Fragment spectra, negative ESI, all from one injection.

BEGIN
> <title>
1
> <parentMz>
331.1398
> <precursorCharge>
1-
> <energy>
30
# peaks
57.0345  8% "C3H5O-"
59.0138  100% "C2H3O2-"
87.0087  8% "C3H3O3-"
143.0704  9% "C7H11O3-"
205.7993  7%
259.8772  8%
271.1178  16% "C13H19O6- (loss of C2H4O2)"
END
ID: Ion formula C15H23O8-; adduct and structure open. RT 14.3 min.

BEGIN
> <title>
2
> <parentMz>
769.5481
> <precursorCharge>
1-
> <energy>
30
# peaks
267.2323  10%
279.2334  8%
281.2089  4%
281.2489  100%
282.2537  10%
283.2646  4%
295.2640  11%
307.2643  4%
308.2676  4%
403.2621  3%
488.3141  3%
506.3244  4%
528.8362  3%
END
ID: No annotation. RT 14.3 min.

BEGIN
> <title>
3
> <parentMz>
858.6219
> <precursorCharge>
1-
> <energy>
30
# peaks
168.0434  3%
269.2497  3%
281.2486  77% "C18H33O2-"
282.2531  4%
295.2643  100% "C19H35O2-"
296.2669  6%
506.3257  4%
520.3393  3%
784.5865  30% "C44H83NO8P- (loss of C3H6O2)"
785.5856  5%
END
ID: Head-group and chain ions give phosphatidylcholine: PC 18:1_19:1, C45H86NO8P, [M+CH3COO]-. RT 14.3 min.

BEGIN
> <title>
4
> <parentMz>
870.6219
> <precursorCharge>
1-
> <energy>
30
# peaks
230.0681  5%
239.8454  5%
279.2338  14% "C18H31O2-"
281.2475  12%
293.2487  100% "C19H33O2-"
295.2648  38% "C19H35O2-"
307.2636  16% "C20H35O2-"
309.2808  13% "C20H37O2-"
336.7430  5%
528.5076  5%
611.4834  5%
639.5085  6%
796.5819  34%
797.5900  7%
798.9893  7%
END
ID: Level 3: PC 38:3 | C46H86NO8P | [M+CH3COO]-. RT 14.2 min.

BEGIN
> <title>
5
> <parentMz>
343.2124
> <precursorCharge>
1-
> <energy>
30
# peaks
59.0139  100% "C2H3O2-"
160.1807  26%
283.2599  27%
END
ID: Ion formula C18H31O6-; adduct and structure open. RT 14.3 min.

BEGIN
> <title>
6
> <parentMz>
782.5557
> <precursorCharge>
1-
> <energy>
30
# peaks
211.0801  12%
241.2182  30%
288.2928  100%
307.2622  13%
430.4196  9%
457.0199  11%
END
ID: No annotation. RT 14.3 min.

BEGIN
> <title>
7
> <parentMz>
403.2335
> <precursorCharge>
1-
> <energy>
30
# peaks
59.0138  100% "C2H3O2-"
87.0087  22% "C3H3O3-"
97.0659  22% "C6H9O-"
193.7873  15%
244.1056  17%
340.2500  15%
341.0451  17%
END
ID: Ion formula C20H35O8-; adduct and structure open. RT 14.3 min.

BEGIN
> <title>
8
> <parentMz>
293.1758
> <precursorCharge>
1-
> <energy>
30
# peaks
56.9356  31%
82.9893  31%
106.9301  28%
193.1601  100% "C13H21O-"
249.1856  69% "C16H25O2- (loss of CO2)"
293.1753  83% "C17H25O4- (precursor)"
END
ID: Ion formula C17H25O4-; adduct and structure open. RT 14.3 min.

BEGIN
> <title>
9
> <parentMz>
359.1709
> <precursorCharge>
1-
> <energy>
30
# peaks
57.0347  11% "C3H5O-"
59.0139  100% "C2H3O2-"
70.0795  12%
77.9963  10%
87.0089  13% "C3H3O3-"
113.0611  14% "C6H9O2-"
116.9358  12%
130.9070  11%
END
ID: Ion formula C17H27O8-; adduct and structure open. RT 14.3 min.

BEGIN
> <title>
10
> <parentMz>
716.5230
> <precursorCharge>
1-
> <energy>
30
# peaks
140.0116  4%
196.0378  3%
253.2174  5% "C16H29O2-"
255.2327  3%
267.2330  100% "C17H31O2-"
268.2358  6%
269.2486  33% "C17H33O2-"
281.2487  8% "C18H33O2-"
295.2650  4%
466.2954  4%
716.5240  10% "C39H75NO8P- (precursor)"
END
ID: Level 3: PE 17:0_17:1 | C39H76NO8P | [M-H]-. RT 14.3 min.

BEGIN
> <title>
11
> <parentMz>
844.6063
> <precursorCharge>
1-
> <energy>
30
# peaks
168.0431  5% "C4H11NO4P-"
224.0695  3%
267.2330  97% "C17H31O2-"
268.2364  6%
269.2489  2%
279.2330  13% "C18H31O2-"
281.2486  20% "C18H33O2-"
283.2643  7% "C18H35O2-"
295.2643  100% "C19H35O2-"
296.2677  7%
492.3099  4% "C24H47NO7P-"
520.3407  5% "C26H51NO7P-"
770.5711  45% "C43H81NO8P- (loss of C3H6O2)"
771.5757  8%
END
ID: Level 3: PC 17:1_19:1 | C44H84NO8P | [M+CH3COO]-. RT 14.2 min.

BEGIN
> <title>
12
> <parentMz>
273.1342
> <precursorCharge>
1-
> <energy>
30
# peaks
59.0138  97% "C2H3O2-"
87.0090  68% "C3H3O3-"
169.0878  33% "C9H13O3-"
213.0775  100% "C10H13O5- (loss of C3H8O)"
273.1353  99% "C13H21O6- (precursor)"
END
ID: Ion formula C13H21O6-; adduct and structure open. RT 14.2 min.

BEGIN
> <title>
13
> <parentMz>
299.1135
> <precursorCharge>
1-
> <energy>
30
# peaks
59.0139  100% "C2H3O2-"
78.9384  35%
113.0614  45% "C6H9O2-"
299.1146  44% "C14H19O7- (precursor)"
END
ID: Ion formula C14H19O7-; adduct and structure open. RT 14.2 min.

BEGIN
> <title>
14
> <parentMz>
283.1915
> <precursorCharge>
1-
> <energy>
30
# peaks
57.0343  100% "C3H5O-"
99.0451  80% "C5H7O2-"
END
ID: Ion formula C16H27O4-; adduct and structure open. RT 14.3 min.

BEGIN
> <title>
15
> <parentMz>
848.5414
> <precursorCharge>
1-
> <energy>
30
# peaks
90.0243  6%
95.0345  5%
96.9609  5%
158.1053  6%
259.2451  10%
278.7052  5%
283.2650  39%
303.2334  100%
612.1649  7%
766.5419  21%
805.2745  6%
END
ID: No annotation. RT 14.2 min.

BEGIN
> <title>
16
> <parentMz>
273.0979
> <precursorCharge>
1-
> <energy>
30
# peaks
57.0348  42% "C3H5O-"
59.0139  76% "C2H3O2-"
73.9589  22%
87.0089  56% "C3H3O3-"
97.0668  22% "C6H9O-"
108.0661  20%
127.0402  34% "C6H7O3-"
171.7903  22%
183.1605  22%
213.0775  100% "C10H13O5- (loss of C2H4O2)"
273.0988  54% "C12H17O7- (precursor)"
END
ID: Ion formula C12H17O7-; adduct and structure open. RT 14.3 min.

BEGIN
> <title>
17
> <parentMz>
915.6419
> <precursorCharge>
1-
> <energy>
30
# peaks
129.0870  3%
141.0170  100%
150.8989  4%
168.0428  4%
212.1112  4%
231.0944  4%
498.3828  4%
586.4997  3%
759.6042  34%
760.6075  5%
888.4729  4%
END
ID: Not annotated. RT 14.3 min.

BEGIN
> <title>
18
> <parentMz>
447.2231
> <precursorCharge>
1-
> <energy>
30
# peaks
59.0139  100% "C2H3O2-"
113.0615  32% "C6H9O2-"
118.9053  27%
414.6911  36%
END
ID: Ion formula C21H35O10-; adduct and structure open. RT 14.2 min.

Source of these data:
Species: Caenorhabditis elegans
Instrument: Thermo Orbitrap ID-X Tribrid
Medium: NGM plates with OP50, 51 mM NaCl
Time: day 1 adult
Method: negative mode lipidomics, C18
Genotype: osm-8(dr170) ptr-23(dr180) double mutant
Material: whole worms (day 1 adults)
This injection: sample source: C.Elegans tissue
Study: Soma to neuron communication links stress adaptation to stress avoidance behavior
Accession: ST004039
